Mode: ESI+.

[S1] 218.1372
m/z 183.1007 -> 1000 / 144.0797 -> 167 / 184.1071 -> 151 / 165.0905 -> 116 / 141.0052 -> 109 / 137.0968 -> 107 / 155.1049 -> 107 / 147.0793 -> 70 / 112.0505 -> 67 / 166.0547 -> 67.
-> Ion formula C10H20NO4+; adduct and structure open. (p = 0.92). Eluted at 127 s.
Annotated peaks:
- 137.0968: C9H13O+ (CH7NO3 lost)
- 147.0793: C10H11O+ (H9NO3 lost)
- 165.0905: C10H13O2+ (2 H2O + NH3 lost)
- 183.1007: C10H15O3+ (H2O + NH3 lost)

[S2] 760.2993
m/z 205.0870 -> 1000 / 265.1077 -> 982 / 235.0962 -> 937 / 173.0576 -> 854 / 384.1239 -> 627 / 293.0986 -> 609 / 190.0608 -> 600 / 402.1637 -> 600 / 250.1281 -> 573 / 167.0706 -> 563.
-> Ion formula C34H50NO18+; adduct and structure open. Class: Lignan glycosides. (p = 1.00). Eluted at 164 s.
Annotated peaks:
- 167.0706: C9H11O3+
- 205.0870: C12H13O3+
- 235.0962: C13H15O4+
- 250.1281: C10H20NO6+
- 265.1077: C14H17O5+
- 384.1239: C24H18NO4+
- 402.1637: C14H28NO12+

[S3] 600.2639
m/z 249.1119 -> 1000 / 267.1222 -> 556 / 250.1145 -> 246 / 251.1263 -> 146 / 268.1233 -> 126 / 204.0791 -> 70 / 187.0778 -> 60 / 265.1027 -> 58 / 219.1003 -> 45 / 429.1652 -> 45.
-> Level 3: C28H38O13 | [M+NH4]+ | Lyoniresinol 9'-glucoside or isomer | COc1cc(C2c3c(cc(OC)c(O)c3OC)CC(CO)C2COC2OC(CO)C(O)C(O)C2O)cc(OC)c1O Alternative with the same formula: COc1cc(C2c3c(cc(OC)c(O)c3OC)CC(COC3OC(CO)C(O)C(O)C3O)C2CO)cc(OC)c1O. Belongs to Lignans, neolignans and related compounds / Lignan glycosides. Eluted at 166 s.
Annotated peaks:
- 204.0791: C15H10N+
- 219.1003: C13H15O3+
- 249.1119: C14H17O4+
- 251.1263: C14H19O4+
- 267.1222: C14H19O5+

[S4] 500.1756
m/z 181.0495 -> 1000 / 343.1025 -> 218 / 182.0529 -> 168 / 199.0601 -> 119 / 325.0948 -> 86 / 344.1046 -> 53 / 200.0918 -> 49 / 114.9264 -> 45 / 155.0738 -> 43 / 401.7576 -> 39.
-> C22H30NO12+; most likely C22H26O12 as [M+NH4]+. No structure assigned. (p = 0.94). Eluted at 176 s.
Candidates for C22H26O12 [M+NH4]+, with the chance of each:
- 0.23 4-Hydroxy-2-methoxyphenol 1-O-(6-O-syringoyl)glucoside, COc1cc(O)ccc1OC1OC(COC(=O)c2cc(OC)c(O)c(OC)c2)C(O)C(O)C1O
- 0.12 COc1cc(OC2OC(COC(=O)c3cc(OC)c(O)c(OC)c3)C(O)C(O)C2O)ccc1O
- 0.65 not listed
Annotated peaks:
- 181.0495: C9H9O4+
- 199.0601: C9H11O5+
- 200.0918: C9H14NO4+
- 343.1025: C15H19O9+

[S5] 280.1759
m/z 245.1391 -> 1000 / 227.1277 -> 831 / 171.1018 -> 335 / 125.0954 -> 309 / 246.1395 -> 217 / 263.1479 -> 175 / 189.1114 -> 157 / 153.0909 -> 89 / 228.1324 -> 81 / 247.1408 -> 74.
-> [M+NH4]+ of C12H22O6. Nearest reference: MG 9:1;O2; the fit is partial. Eluted at 185 s.
Annotated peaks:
- 125.0954: C8H13O+
- 153.0909: C9H13O2+
- 171.1018: C9H15O3+
- 227.1277: C12H19O4+ (2 H2O + NH3 lost)
- 245.1391: C12H21O5+ (H2O + NH3 lost)

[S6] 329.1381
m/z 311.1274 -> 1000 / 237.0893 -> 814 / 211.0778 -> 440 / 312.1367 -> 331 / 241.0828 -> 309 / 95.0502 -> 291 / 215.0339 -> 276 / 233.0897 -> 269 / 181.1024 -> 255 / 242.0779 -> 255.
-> Ion formula C19H21O5+; adduct and structure open. (p = 0.90). Eluted at 189 s.
Annotated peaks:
- 95.0502: C6H7O+
- 181.1024: C14H13+
- 215.0339: C12H7O4+
- 237.0893: C16H13O2+ (C3H8O3 lost)
- 311.1274: C19H19O4+ (H2O lost)

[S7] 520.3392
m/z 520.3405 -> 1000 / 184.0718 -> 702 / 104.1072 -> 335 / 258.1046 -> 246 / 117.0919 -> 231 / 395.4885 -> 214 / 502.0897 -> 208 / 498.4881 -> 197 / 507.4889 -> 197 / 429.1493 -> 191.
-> Lipid: LPC 18:2 (C26H50NO7P, [M+H]+). Double-bond position and branching are not determined. Eluted at 351 s.
Annotated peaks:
- 104.1072: C5H14NO+
- 117.0919: C6H13O2+
- 184.0718: C5H15NO4P+
- 520.3405: C26H51NO7P+ precursor

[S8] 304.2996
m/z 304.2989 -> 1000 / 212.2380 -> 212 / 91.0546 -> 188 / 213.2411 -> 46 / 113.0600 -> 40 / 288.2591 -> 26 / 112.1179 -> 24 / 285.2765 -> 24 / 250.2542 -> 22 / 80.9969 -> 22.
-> Ion formula C21H38N+; adduct and structure open. Class: Benzene and substituted derivatives. (p = 0.99). Eluted at 353 s.
Annotated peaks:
- 91.0546: C7H7+
- 212.2380: C14H30N+ (C7H8 lost)
- 250.2542: C17H32N+ (C4H6 lost)
- 304.2989: C21H38N+ precursor

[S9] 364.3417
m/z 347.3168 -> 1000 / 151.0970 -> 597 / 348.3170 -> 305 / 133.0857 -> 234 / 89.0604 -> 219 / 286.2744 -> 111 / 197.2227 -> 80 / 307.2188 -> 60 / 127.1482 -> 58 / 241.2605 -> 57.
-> C20H46NO4+; most likely C20H42O4 as [M+NH4]+. No structure assigned. Class: Organooxygen compounds. (p = 0.94). Eluted at 457 s.
Candidates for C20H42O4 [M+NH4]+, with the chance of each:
- 0.47 2-[2-(2-tetradecoxyethoxy)ethoxy]ethanol, CCCCCCCCCCCCCCOCCOCCOCCO
- 0.53 not listed
Annotated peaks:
- 127.1482: C9H19+
- 151.0970: C6H15O4+
- 286.2744: C17H36NO2+ (C3H10O2 lost)
- 347.3168: C20H43O4+ (NH3 lost)

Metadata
Species: Homo sapiens
Mass spectrometer: maXis
Study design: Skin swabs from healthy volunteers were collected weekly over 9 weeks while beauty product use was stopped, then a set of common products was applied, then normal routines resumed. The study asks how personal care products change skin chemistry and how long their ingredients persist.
Method: C18 positive ESI, maXis Q-TOF
Time: week 5.5
Treatment: common beauty products applied
Clinical group: healthy
Material: skin swab, Foot
Dataset: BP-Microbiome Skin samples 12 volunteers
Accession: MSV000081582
